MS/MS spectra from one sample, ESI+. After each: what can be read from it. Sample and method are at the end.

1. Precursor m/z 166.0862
Tall (over 30%) at m/z 120.0808 [C8H10N+ (CH2O2 lost)], 121.0647 [C8H9O+ (CH3NO lost)].
Medium (5 to 30%) at m/z 166.0860 [C9H12NO2+ precursor].
Short (up to 5%) at m/z 93.0699, 103.0541 [C8H7+ (CH5NO2 lost)], 131.0491.
Result: Ion formula C9H12NO2+; adduct and structure open. RT = 53 s

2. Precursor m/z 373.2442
Tall (over 30%) at m/z 72.0810 [C4H10N+], 86.0964 [C5H12N+], 130.0496 [C5H8NO3+], 147.0763 [C5H11N2O3+], 171.1489 [C9H19N2O+], 175.1077 [C7H15N2O3+], 199.1435 [C10H19N2O2+].
Medium (5 to 30%) at m/z 70.0654 [C4H8N+], 84.0442 [C4H6NO+], 129.1023 [C6H13N2O+], 199.1806 [C11H23N2O+], 203.1009, 209.1953, 227.1749 [C12H23N2O2+], 260.1611 [C11H22N3O4+], 261.0544, 356.6606, 363.0175.
Short (up to 5%) at m/z 84.0808 [C5H10N+], 282.2072 [C16H28NO3+ (CH5N3O2 lost)], 309.9604.
Result: Ion C17H33N4O5+, likely [M+H]+ of C17H32N4O5; structure open. RT = 54 s

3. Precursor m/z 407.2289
Tall (over 30%) at m/z 70.0654 [C4H8N+], 98.0600 [C5H8NO+], 126.0550 [C6H8NO2+], 213.1231 [C10H17N2O3+], 310.1759 [C15H24N3O4+ (C5H7NO lost)], 407.2273 [C20H31N4O5+ precursor].
Medium (5 to 30%) at m/z 95.1024, 109.0316, 116.0707 [C5H10NO2+], 120.0806 [C8H10N+], 167.1178 [C9H15N2O+], 195.1131 [C10H15N2O2+], 225.2784, 240.9345, 333.0103.
Short (up to 5%) at m/z 51.9052.
Result: Ion C20H31N4O5+, likely [M+H]+ of C20H30N4O5; structure open. RT = 55 s.
Ranked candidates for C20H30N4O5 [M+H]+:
O=C(O)C1CCCN1C(=O)C1CCCN1C(=O)C1CCCN1C(=O)C1CCCN1 (in silico) (22%)
O=C(OC(=O)C1CCCN1C(=O)C1CCCN1)C1CCCN1C(=O)C1CCCN1 (4%)
not listed (74%)

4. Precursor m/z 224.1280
Tall (over 30%) at m/z 137.0596 [C8H9O2+ (C4H9NO lost)], 179.0702 [C10H11O3+ (C2H7N lost)], 224.1280 [C12H18NO3+ precursor].
Medium (5 to 30%) at m/z 105.0700 [C8H9+], 109.0647 [C7H9O+], 120.0807 [C8H10N+], 121.0842, 133.0648 [C9H9O+ (C3H9NO2 lost)], 161.0598 [C10H9O2+ (C2H9NO lost)], 167.0896, 178.1059, 178.1226 [C11H16NO+ (CH2O2 lost)].
Short (up to 5%) at m/z 88.0753, 121.0650, 135.0803, 165.0543, 166.0868, 206.1181.
Result: Ion formula C12H18NO3+; adduct and structure open. RT = 56 s

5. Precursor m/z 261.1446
Tall (over 30%) at m/z 84.0445 [C4H6NO+], 86.0965 [C5H12N+], 132.1019 [C6H14NO2+].
Medium (5 to 30%) at m/z 110.0964, 119.0276, 124.0754, 130.0499 [C5H8NO3+], 159.0950, 187.0899, 198.1123 [C10H16NO3+ (CH5NO2 lost)], 244.1182 [C11H18NO5+ (NH3 lost)].
Short (up to 5%) at m/z 69.0702, 74.0062, 84.0808, 102.0371, 102.0550 [C4H8NO2+], 129.1027, 136.0758, 142.0499 [C6H8NO3+], 170.1174 [C9H16NO2+ (C2H5NO3 lost)], 197.1287, 233.0946.
Result: Level 3: C11H20N2O5 | [M+H]+ | gamma-Glutamylleucine or isomer | CC(C)CC(NC(=O)CCC(N)C(=O)O)C(=O)O. Belongs to Organic acids and derivatives > Carboxylic acids and derivatives. RT = 58 s

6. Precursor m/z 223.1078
Tall (over 30%) at m/z 120.0808 [C8H10N+], 166.0863 [C9H12NO2+ (C2H3NO lost)].
Medium (5 to 30%) at m/z 177.1022 [C10H13N2O+ (CH2O2 lost)].
Short (up to 5%) at m/z 149.0602, 223.1087 [C11H15N2O3+ precursor].
Result: [M+H]+ of C11H14N2O3: Glycyl-phenylalanine, NCC(=O)NC(Cc1ccccc1)C(=O)O, or an isomer much like it. Class: Carboxylic acids and derivatives. RT = 58 s.
Ranked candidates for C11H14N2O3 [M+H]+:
Glycyl-phenylalanine, NCC(=O)NC(Cc1ccccc1)C(=O)O (93%)
not listed (7%)

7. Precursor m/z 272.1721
Tall (over 30%) at m/z 70.0654 [C4H8N+], 175.1188 [C6H15N4O2+ (C5H7NO lost)], 272.1707 [C11H22N5O3+ precursor].
Medium (5 to 30%) at m/z 60.0561, 72.0810 [C4H10N+], 86.0965, 112.0871 [C5H10N3+], 115.0864 [C5H11N2O+], 116.0707 [C5H10NO2+], 140.0816 [C6H10N3O+], 157.1089 [C6H13N4O+], 158.0922 [C6H12N3O2+], 195.1131 [C10H15N2O2+ (CH7N3O lost)], 213.1230 [C10H17N2O3+ (CH5N3 lost)], 254.1603 [C11H20N5O2+ (H2O lost)], 255.1457 [C11H19N4O3+ (NH3 lost)].
Short (up to 5%) at m/z 56.9338, 82.0523, 142.1219.
Result: C11H21N5O3, [M+H]+: Prolylarginine or an isomer (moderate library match). N=C(N)NCCCC(NC(=O)C1CCCN1)C(=O)O. RT = 58 s

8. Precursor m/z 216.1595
Tall (over 30%) at m/z 58.0656 [C3H8N+], 216.1598 [C11H22NO3+ precursor].
Medium (5 to 30%) at m/z 60.0448 [C2H6NO+], 70.0654 [C4H8N+], 71.0858 [C5H11+], 72.0808 [C4H10N+], 82.0652 [C5H8N+], 88.0394 [C3H6NO2+], 100.1117 [C6H14N+], 111.0440 [C6H7O2+], 128.0703 [C6H10NO2+ (C5H12O lost)], 142.0860 [C7H12NO2+ (C4H10O lost)], 144.1014 [C7H14NO2+ (C4H8O lost)], 157.1087, 170.0967, 170.1540 [C10H20NO+ (CH2O2 lost)], 198.1480 [C11H20NO2+ (H2O lost)], 198.9752.
Short (up to 5%) at m/z 135.0682, 146.0811 [C6H12NO3+ (C5H10 lost)], 160.0964 [C7H14NO3+ (C4H8 lost)], 198.0931.
Result: Ion C11H22NO3+, likely [M+H]+ of C11H21NO3; structure open. RT = 60 s.
Ranked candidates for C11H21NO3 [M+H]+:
CCCC(C)NC(CCC(C)=O)C(=O)O (in silico) (20%)
not listed (80%)

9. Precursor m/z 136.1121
Tall (over 30%) at m/z 91.0542 [C7H7+ (C2H7N lost)], 108.0807 [C7H10N+ (C2H4 lost)], 119.0492, 136.1120 [C9H14N+ precursor].
Medium (5 to 30%) at m/z 56.9652, 70.0654 [C4H8N+ (C5H6 lost)], 108.0524, 118.0652.
Short (up to 5%) at m/z 55.9350, 67.0544, 79.0542 [C6H7+ (C3H7N lost)], 81.0700, 89.9502, 93.0701, 105.0701, 107.0491, 109.0646, 125.9610.
Result: Ion formula C9H14N+; adduct and structure open. RT = 60 s

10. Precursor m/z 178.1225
Tall (over 30%) at m/z 99.0679, 105.0698 [C8H9+ (C3H7NO lost)].
Medium (5 to 30%) at m/z 56.9653, 58.0655 [C3H8N+], 98.0598 [C5H8NO+ (C6H8 lost)], 119.0492 [C8H7O+ (C3H9N lost)], 172.9418, 178.1217 [C11H16NO+ precursor].
Short (up to 5%) at m/z 91.0541, 121.0841, 132.0804.
Result: Ion C11H16NO+, likely [M+H]+ of C11H15NO; structure open. RT = 61 s

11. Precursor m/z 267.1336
Tall (over 30%) at m/z 74.0603 [C3H8NO+], 120.0807 [C8H10N+ phenylalanine immonium], 166.0862 [C9H12NO2+ (piece *NC(Cc1ccccc1)C(=O)O)].
Medium (5 to 30%) at m/z 56.0499 [C3H6N+], 221.1286 [C12H17N2O2+ (CH2O2 lost)], 267.1349 [C13H19N2O4+ precursor].
Short (up to 5%) at m/z 58.0656 [C3H8N+], 72.0809 [C4H10N+], 84.0446 [C4H6NO+], 153.0409, 249.1237 [C13H17N2O3+ (H2O lost)].
Result: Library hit: H-Thr-Phe-OH; C13H18N2O4; [M+H]+; CC(O)C(N)C(=O)NC(Cc1ccccc1)C(=O)O. No standard was run, so an isomer is possible. RT = 62 s

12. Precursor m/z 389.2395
Tall (over 30%) at m/z 72.0810 [C4H10N+].
Medium (5 to 30%) at m/z 86.0965 [C5H12N+], 100.0757 [C5H10NO+], 145.0970, 155.0814 [C7H11N2O2+], 173.0921 [C7H13N2O3+], 173.1286 [C8H17N2O2+], 217.1545 [C10H21N2O3+], 254.1499 [C12H20N3O3+].
Short (up to 5%) at m/z 55.0547, 118.0861, 132.1017, 159.0769, 183.1133, 185.1651, 201.1230, 209.1284, 226.1557.
Result: Ion C17H33N4O6+, likely [M+H]+ of C17H32N4O6; structure open. Class: Polypeptides. RT = 63 s.
Ranked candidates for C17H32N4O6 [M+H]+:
CC(N)C(=O)NC(C(=O)NC(C(=O)NC(C(=O)O)C(C)C)C(C)C)C(C)O (in silico) (14%)
CC(NC(=O)C(N)C(C)O)C(=O)NC(C(=O)NC(C(=O)O)C(C)C)C(C)C (in silico) (3%)
not listed (83%)

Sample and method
Source given for the study: environmental samples
Mass spectrometer: Q Exactive
Method: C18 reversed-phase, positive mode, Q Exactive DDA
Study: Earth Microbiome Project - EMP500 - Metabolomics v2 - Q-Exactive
